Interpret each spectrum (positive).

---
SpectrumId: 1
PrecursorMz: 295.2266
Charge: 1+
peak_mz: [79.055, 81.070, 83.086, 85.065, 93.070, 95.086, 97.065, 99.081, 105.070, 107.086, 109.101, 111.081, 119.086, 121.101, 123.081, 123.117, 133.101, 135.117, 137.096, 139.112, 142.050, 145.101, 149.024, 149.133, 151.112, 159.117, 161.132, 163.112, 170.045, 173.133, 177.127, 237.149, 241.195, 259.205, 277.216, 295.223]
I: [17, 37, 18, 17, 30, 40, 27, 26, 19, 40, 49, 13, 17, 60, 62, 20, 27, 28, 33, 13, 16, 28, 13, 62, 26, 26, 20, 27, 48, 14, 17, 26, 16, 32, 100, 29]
label: ["C6H7+", "C6H9+", "C6H11+", "C5H9O+", "C7H9+", "C7H11+", "C6H9O+", "C6H11O+", "C8H9+", "C8H11+", "C8H13+", "C7H11O+", "C9H11+", "C9H13+", "C8H11O+", "C9H15+", "C10H13+", "C10H15+", "C9H13O+", "C9H15O+", null, "C11H13+", null, "C11H17+", "C10H15O+", "C12H15+", "C12H17+", "C11H15O+", null, null, "C12H17O+", "C14H21O3+", "C18H25+", "C18H27O+", "C18H29O2+", null]
Annotation: The ion is C18H31O3+. Confidence 1.00. Retention 6.3 min.

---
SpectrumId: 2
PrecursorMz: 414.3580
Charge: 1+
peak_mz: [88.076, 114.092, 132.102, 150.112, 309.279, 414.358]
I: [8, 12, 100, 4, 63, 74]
label: ["C4H10NO+", "C6H12NO+", "C6H14NO2+", "C6H16NO3+", "C20H37O2+", "C24H48NO4+ (precursor)"]
Annotation: The ion is C24H48NO4+. Class: Fatty Acyls. Confidence 1.00. Retention 6.3 min.

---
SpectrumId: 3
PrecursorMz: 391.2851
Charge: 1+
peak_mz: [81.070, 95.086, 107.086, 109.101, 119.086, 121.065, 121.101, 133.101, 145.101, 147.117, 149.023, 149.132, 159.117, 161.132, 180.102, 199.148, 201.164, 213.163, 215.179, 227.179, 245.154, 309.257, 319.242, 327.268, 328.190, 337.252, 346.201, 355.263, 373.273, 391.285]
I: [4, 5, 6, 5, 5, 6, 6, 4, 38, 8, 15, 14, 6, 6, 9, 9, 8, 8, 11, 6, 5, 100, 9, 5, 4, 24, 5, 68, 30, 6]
label: ["C6H9+", "C7H11+", "C8H11+", "C8H13+", "C9H11+", null, "C9H13+", "C10H13+", "C11H13+", "C11H15+", null, "C11H17+", "C12H15+", "C12H17+", null, "C15H19+", "C15H21+", "C16H21+", "C16H23+", "C17H23+", "C16H21O2+", "C23H33+", "C24H31+", "C23H35O+", null, "C24H33O+", null, "C24H35O2+", "C24H37O3+", "C24H39O4+ (precursor)"]
Annotation: Level 2: 12-Ketolithocholic acid | C24H38O4 | [M+H]+ | CC(CCC(=O)O)C1CCC2C3CCC4CC(O)CCC4(C)C3CC(=O)C12C. Retention 6.4 min.

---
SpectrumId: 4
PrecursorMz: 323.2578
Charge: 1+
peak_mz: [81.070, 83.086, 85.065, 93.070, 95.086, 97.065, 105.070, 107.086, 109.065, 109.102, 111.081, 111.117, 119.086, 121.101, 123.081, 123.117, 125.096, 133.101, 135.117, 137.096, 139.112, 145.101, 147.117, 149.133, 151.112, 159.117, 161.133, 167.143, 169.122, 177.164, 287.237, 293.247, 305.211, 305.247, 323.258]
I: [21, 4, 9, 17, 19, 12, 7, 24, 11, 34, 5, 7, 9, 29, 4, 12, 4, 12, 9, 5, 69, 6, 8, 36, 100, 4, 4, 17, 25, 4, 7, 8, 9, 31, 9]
label: ["C6H9+", "C6H11+", "C5H9O+", "C7H9+", "C7H11+", "C6H9O+", "C8H9+", "C8H11+", "C7H9O+", "C8H13+", "C7H11O+", "C8H15+", "C9H11+", "C9H13+", "C8H11O+", "C9H15+", "C8H13O+", "C10H13+", "C10H15+", "C9H13O+", "C9H15O+", "C11H13+", "C11H15+", "C11H17+", "C10H15O+", "C12H15+", "C12H17+", null, null, "C13H21+", "C20H31O+", null, null, "C20H33O2+", "C20H35O3+ (precursor)"]
Annotation: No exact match. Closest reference: FA 18:1;O2 ([M+H-H2O]+ 297.2424), shifted by +26.0157 (+C2H2). That gives C20H35O3+. The formula is firmer than the structure. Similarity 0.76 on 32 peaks. Retention 6.4 min.

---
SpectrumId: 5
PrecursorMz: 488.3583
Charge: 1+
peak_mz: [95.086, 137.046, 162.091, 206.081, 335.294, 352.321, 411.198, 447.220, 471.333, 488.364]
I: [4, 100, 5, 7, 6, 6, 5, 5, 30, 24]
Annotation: No annotation. Retention 6.4 min.

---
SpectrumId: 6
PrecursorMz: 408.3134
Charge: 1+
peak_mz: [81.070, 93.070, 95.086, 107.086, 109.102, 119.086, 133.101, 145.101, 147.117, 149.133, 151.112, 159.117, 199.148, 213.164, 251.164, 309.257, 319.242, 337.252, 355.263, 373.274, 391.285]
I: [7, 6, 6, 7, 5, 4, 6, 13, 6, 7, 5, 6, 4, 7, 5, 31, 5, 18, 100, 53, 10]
label: ["C6H9+", "C7H9+", "C7H11+", "C8H11+", "C8H13+", "C9H11+", "C10H13+", "C11H13+", "C11H15+", "C11H17+", null, "C12H15+", "C15H19+", "C16H21+", null, "C23H33+", null, "C24H33O+", "C24H35O2+", "C24H37O3+", "C24H39O4+"]
Annotation: Formula C24H38O4, ion [M+NH4]+. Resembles 12-Ketolithocholic acid (CC(CCC(=O)O)C1CCC2C3CCC4CC(O)CCC4(C)C3CC(=O)C12C) but not peak for peak; possibly an isomer. Retention 6.4 min.

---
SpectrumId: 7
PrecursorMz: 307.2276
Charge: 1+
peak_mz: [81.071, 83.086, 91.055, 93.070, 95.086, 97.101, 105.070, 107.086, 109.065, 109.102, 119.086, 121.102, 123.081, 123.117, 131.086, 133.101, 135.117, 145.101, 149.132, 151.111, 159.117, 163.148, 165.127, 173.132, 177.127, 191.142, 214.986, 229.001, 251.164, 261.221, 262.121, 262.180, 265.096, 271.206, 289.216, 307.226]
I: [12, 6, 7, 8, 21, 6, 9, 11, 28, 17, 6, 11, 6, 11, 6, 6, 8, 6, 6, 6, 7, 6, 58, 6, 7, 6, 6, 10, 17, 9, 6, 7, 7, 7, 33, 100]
label: ["C6H9+", "C6H11+", "C7H7+", "C7H9+", "C7H11+", "C7H13+", "C8H9+", "C8H11+", "C7H9O+", "C8H13+", "C9H11+", "C9H13+", "C8H11O+", "C9H15+", "C10H11+", "C10H13+", "C10H15+", "C11H13+", "C11H17+", "C10H15O+", "C12H15+", "C12H19+", "C11H17O+", "C13H17+", "C12H17O+", null, null, null, null, "C18H29O+", null, null, null, "C19H27O+", "C19H29O2+", "C19H31O3+ (precursor)"]
Annotation: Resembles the [M+H-2H2O]+ spectrum of FA 18:2;O3 (m/z 293.2111); the precursor differs by +CH2. Ion formula C19H31O3+. The scaffold is a hypothesis. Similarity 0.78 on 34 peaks. Retention 6.6 min.

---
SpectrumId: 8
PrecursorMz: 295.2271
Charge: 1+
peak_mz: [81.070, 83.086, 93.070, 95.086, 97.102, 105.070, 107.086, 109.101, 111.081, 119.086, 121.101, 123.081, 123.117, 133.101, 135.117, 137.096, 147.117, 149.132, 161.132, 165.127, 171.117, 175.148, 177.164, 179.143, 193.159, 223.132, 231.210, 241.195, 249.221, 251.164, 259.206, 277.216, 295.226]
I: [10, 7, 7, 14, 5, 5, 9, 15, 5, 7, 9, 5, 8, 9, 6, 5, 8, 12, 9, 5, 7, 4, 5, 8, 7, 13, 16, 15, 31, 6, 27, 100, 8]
label: ["C6H9+", "C6H11+", "C7H9+", "C7H11+", "C7H13+", "C8H9+", "C8H11+", "C8H13+", "C7H11O+", "C9H11+", "C9H13+", "C8H11O+", "C9H15+", "C10H13+", "C10H15+", "C9H13O+", "C11H15+", "C11H17+", "C12H17+", "C11H17O+", null, "C13H19+", "C13H21+", "C12H19O+", "C13H21O+", "C13H19O3+", "C17H27+", "C18H25+", "C17H29O+", "C15H23O3+", "C18H27O+", "C18H29O2+", "C18H31O3+ (precursor)"]
Annotation: Likely formula C18H30O3 ([M+H]+, ion C18H31O3+). Confidence 0.87. Retention 6.6 min.
Structure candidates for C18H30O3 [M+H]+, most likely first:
  13-(3-oxocyclopenten-1-yl)tridecanoic acid, O=C(O)CCCCCCCCCCCCC1=CC(=O)CC1 0.08
  CCCCCC1=C(CCCCCCCC(=O)O)CCC1=O (in silico) 0.04
  8-((1R,5S)-2-oxo-5-pentylcyclopent-3-en-1-yl)octanoic acid, CCCCCC1C=CC(=O)C1CCCCCCCC(=O)O 0.04
  not listed 0.84

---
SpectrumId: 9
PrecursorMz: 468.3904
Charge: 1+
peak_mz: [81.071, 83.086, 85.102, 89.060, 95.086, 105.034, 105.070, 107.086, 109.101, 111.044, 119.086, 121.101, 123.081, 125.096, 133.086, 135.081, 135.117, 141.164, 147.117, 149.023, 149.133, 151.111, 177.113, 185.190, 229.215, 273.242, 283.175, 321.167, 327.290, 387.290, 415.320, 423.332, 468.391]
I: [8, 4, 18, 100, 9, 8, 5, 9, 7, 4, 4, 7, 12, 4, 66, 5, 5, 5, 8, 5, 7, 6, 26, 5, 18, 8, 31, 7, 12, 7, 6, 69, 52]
label: ["C6H9+", "C6H11+", "C6H13+", null, "C7H11+", "C7H5O+", "C8H9+", "C8H11+", "C8H13+", "C6H7O2+", "C9H11+", "C9H13+", "C8H11O+", "C8H13O+", null, "C9H11O+", "C10H15+", "C10H21+", "C11H15+", null, "C11H17+", "C10H15O+", null, "C12H25O+", "C14H29O2+", null, "C12H27O7+", null, null, null, null, "C22H47O7+", "C24H54NO7+ (precursor)"]
Annotation: Likely formula C24H50O7 ([M+NH4]+, ion C24H54NO7+). Confidence 0.95. Retention 6.7 min.
Structure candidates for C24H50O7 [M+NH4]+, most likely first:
  Hexaethylene glycol monododecyl ether, CCCCCCCCCCCCOCCOCCOCCOCCOCCOCCO 0.35
  CCCCCCCCCCOCCOCCOCCOCCOCCOCCOCC 0.15
  not listed 0.50

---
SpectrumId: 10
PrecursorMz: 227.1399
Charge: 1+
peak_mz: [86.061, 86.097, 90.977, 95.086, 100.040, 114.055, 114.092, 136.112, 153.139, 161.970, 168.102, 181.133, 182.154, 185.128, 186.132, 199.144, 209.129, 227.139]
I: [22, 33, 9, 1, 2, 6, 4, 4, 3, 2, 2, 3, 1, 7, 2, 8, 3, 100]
label: ["C4H8NO+", "C5H12N+", null, null, null, "C5H8NO2+", "C6H12NO+", "C9H14N+", "C9H17N2+", null, null, "C10H17N2O+", null, null, null, "C10H19N2O2+", null, "C11H19N2O3+ (precursor)"]
Annotation: C11H18N2O3, [M+H]+: cyclo(L-Leu-L-4-Hyp) or an isomer (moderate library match). CC(C)CC1NC(=O)C2CC(O)CN2C1=O. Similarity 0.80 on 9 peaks. Retention 6.7 min.

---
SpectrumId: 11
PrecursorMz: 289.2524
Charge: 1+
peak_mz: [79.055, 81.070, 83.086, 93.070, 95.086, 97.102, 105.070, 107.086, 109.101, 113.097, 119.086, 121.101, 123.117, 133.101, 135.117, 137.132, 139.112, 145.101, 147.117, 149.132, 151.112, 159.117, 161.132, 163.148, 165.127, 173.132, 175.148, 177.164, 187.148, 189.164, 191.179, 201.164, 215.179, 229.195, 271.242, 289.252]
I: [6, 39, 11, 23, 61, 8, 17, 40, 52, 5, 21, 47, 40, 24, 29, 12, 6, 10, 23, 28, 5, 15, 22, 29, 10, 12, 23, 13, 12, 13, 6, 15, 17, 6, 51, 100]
label: ["C6H7+", "C6H9+", "C6H11+", "C7H9+", "C7H11+", "C7H13+", "C8H9+", "C8H11+", "C8H13+", "C7H13O+", "C9H11+", "C9H13+", "C9H15+", "C10H13+", "C10H15+", "C10H17+", "C9H15O+", "C11H13+", "C11H15+", "C11H17+", "C10H15O+", "C12H15+", "C12H17+", "C12H19+", "C11H17O+", "C13H17+", "C13H19+", "C13H21+", "C14H19+", "C14H21+", "C14H23+", "C15H21+", "C16H23+", "C17H25+", "C20H31+", "C20H33O+ (precursor)"]
Annotation: The ion is C20H33O+. Confidence 1.00. Retention 6.7 min.

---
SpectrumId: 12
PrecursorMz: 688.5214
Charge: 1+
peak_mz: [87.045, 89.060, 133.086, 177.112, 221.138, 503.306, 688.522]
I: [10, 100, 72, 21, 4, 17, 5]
label: ["C4H7O2+", "C4H9O2+", "C6H13O3+", "C8H17O4+", "C10H21O5+", "C22H47O12+", "C34H74NO12+ (precursor)"]
Annotation: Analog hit: Polidocanol | CCCCCCCCCCCCOCCOCCOCCOCCOCCOCCOCCOCCOCCO | [M+NH4]+ | delta +88.0524 | +C4H8O2. Ion C34H74NO12+, neutral C34H70O12. The formula is firmer than the structure. Retention 6.7 min.

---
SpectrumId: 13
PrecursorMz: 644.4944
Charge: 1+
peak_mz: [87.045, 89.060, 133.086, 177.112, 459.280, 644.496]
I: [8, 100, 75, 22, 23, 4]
label: ["C4H7O2+", "C4H9O2+", "C6H13O3+", "C8H17O4+", "C20H43O11+", "C32H70NO11+ (precursor)"]
Annotation: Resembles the [M+NH4]+ spectrum of Polidocanol (CCCCCCCCCCCCOCCOCCOCCOCCOCCOCCOCCOCCOCCO, m/z 600.4681); the precursor differs by +C2H4O. Likely C32H66O11, observed as [M+NH4]+. The formula is firmer than the structure. Retention 6.8 min.

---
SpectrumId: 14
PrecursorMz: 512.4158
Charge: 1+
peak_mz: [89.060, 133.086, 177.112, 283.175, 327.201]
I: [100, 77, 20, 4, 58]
label: ["C4H9O2+", "C6H13O3+", "C8H17O4+", "C12H27O7+", "C14H31O8+"]
Annotation: Likely formula C26H54O8 ([M+NH4]+, ion C26H58NO8+). Class: Organooxygen compounds. Confidence 0.96. Retention 6.8 min.
Structure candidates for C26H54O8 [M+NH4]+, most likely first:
  Dodecylheptaglycol, CCCCCCCCCCCCOCCOCCOCCOCCOCCOCCOCCO 0.30
  CCCCCCCCCCC(C)OCCOCCOCCOCCOCCOCCOCCO (in silico) 0.05
  not listed 0.65

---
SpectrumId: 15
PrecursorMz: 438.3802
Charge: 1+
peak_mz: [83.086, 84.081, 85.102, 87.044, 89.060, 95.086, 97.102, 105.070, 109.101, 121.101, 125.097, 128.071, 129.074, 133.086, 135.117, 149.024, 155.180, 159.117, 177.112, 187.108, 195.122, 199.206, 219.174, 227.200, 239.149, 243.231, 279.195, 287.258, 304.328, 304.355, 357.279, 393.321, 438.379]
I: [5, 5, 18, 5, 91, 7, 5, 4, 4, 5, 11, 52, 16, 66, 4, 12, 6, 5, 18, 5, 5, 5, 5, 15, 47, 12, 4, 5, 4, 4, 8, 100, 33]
label: ["C6H11+", null, "C6H13+", "C4H7O2+", null, "C7H11+", "C7H13+", "C8H9+", "C8H13+", "C9H13+", "C8H13O+", null, null, null, "C10H15+", null, "C11H23+", "C12H15+", null, null, "C8H19O5+", "C13H27O+", "C15H23O+", "C14H27O2+", "C10H23O6+", null, null, null, null, null, null, "C21H45O6+", "C23H52NO6+ (precursor)"]
Annotation: The ion is C23H52NO6+. Class: Organooxygen compounds. Confidence 0.98. Retention 6.9 min.

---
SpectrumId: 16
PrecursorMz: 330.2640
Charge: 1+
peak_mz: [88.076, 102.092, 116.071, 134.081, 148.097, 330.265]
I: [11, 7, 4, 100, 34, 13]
label: ["C4H10NO+", null, "C5H10NO2+", "C5H12NO3+", null, "C18H36NO4+ (precursor)"]
Annotation: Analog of Thr-C13:0 (CCCCCCCCCCCCC(=O)NC(C(=O)O)C(C)O); mass difference +14.0157, +CH2. Ion C18H36NO4+, neutral C18H35NO4. The link is tentative. Retention 6.9 min.

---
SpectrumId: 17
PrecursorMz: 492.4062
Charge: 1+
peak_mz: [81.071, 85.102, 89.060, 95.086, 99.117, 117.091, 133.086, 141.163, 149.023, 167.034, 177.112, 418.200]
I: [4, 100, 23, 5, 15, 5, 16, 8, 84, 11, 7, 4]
label: ["C6H9+", "C6H13+", null, "C7H11+", "C7H15+", "C6H13O2+", null, "C10H21+", "C8H5O3+", "C8H7O4+", null, null]
Annotation: Likely formula C30H50O4 ([M+NH4]+, ion C30H54NO4+). Class: Benzene and substituted derivatives. Confidence 0.90. Retention 6.9 min.
Structure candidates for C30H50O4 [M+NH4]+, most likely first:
  Diundecyl phthalate, CCCCCCCCCCCOC(=O)c1ccccc1C(=O)OCCCCCCCCCCC 0.04
  bis(9-methyldecyl) benzene-1,4-dicarboxylate, CC(C)CCCCCCCCOC(=O)c1ccc(C(=O)OCCCCCCCCC(C)C)cc1 0.03
  CCCCCCCCCCCCOC(=O)c1ccc(C(=O)OCCCCCCCCCC)cc1 (in silico) 0.03
  not listed 0.90

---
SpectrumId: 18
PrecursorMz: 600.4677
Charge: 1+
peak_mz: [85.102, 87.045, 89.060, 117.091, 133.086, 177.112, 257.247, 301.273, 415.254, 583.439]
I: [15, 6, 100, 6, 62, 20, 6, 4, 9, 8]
label: ["C6H13+", "C4H7O2+", "C4H9O2+", "C6H13O2+", "C6H13O3+", "C8H17O4+", "C16H33O2+", "C18H37O3+", "C18H39O10+", "C30H63O10+"]
Annotation: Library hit: Polidocanol; C30H62O10; [M+NH4]+; C(COCCOCCOCCCCCCCCCCCC)OCCOCCOCCOCCOCCOCCO. Branching and double-bond position are not determined by this spectrum. Retention 6.9 min.

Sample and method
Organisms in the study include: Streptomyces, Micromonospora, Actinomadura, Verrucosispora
Acquired on: Q Exactive
Material: bacterial culture crude extract
Medium: medium A1
Method: Q Exactive, C18, positive mode
Extract: ethyl acetate
Time: 7 days
Strain: PTE-029
Dataset: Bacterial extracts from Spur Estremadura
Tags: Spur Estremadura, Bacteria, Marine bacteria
